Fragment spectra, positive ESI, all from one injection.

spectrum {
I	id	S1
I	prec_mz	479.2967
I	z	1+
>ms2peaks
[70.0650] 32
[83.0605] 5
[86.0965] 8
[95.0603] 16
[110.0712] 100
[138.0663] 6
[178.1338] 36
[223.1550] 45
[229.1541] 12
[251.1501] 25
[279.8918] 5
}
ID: C23H39N6O5+; most likely C23H38N6O5 as [M+H]+. No structure assigned. Class: Polypeptides. Eluted at 247 s. Energy setting: 50.
Ranked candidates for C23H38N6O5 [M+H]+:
CC(C)CC(NC(=O)C1CCCN1C(=O)C(CC(C)C)NC(=O)C(N)Cc1cnc[nH]1)C(=O)O (in silico) (0.08)
CCC(C)C(NC(=O)C1CCCN1C(=O)C(NC(=O)C(N)Cc1cnc[nH]1)C(C)CC)C(=O)O (in silico) (0.03)
CCC(C)C(NC(=O)C1CCCN1C(=O)C(CC(C)C)NC(=O)C(N)Cc1cnc[nH]1)C(=O)O (in silico) (0.03)
CCC(C)C(NC(=O)C(N)Cc1cnc[nH]1)C(=O)N1CCCC1C(=O)NC(CC(C)C)C(=O)O (in silico) (0.03)
not listed (0.83)

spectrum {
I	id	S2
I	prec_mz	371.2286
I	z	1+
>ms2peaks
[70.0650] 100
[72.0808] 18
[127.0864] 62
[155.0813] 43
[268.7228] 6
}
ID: C17H31N4O5+; most likely C17H30N4O5 as [M+H]+. No structure assigned. Class: Polypeptides. Eluted at 238 s. Energy setting: 50.
Ranked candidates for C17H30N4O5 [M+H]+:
CC(C)C(NC(=O)C(NC(=O)C1CCCN1C(=O)CN)C(C)C)C(=O)O (in silico) (0.22)
not listed (0.78)

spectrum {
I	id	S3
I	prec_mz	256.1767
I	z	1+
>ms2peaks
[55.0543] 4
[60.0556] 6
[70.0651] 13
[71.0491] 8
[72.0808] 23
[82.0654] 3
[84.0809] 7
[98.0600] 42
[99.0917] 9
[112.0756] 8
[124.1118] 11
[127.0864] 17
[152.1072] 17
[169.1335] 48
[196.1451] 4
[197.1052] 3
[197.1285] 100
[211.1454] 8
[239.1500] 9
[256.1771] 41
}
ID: Fragments: 197.1285 C10H17N2O2+, 169.1335 C9H17N2O+, 98.0600 C5H8NO+. C11H22N5O2+; most likely C11H21N5O2 as [M+H]+. No structure assigned. Class: Carboxylic acids and derivatives. Eluted at 243 s. Energy setting: 50.
Ranked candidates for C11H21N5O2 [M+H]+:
CC(C)C1NC(=O)C(CCCNC(=N)N)NC1=O (in silico) (0.20)
not listed (0.80)

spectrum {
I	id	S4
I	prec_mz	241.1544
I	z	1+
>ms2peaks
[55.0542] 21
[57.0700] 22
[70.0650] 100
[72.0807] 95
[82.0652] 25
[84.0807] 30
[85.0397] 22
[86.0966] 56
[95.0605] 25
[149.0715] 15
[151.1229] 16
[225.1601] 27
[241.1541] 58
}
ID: Ion formula C12H21N2O3+; adduct and structure open. Eluted at 234 s. Energy setting: 50.

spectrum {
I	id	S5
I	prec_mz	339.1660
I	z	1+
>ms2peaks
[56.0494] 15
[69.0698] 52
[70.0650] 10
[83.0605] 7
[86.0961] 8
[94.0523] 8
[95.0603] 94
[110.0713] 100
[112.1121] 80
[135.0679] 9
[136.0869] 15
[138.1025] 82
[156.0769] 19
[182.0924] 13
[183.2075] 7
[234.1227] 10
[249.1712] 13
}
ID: Tentative composition C15H23N4O5+. Class: Carboxylic acids and derivatives. Eluted at 249 s. Energy setting: 50.

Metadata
Species: Escherichia coli
MS platform: Thermo Orbitrap Exploris 240
Time: 0 h
Material: culture supernatant
Strain: clinical isolate
Treatment: untreated growth control
Title: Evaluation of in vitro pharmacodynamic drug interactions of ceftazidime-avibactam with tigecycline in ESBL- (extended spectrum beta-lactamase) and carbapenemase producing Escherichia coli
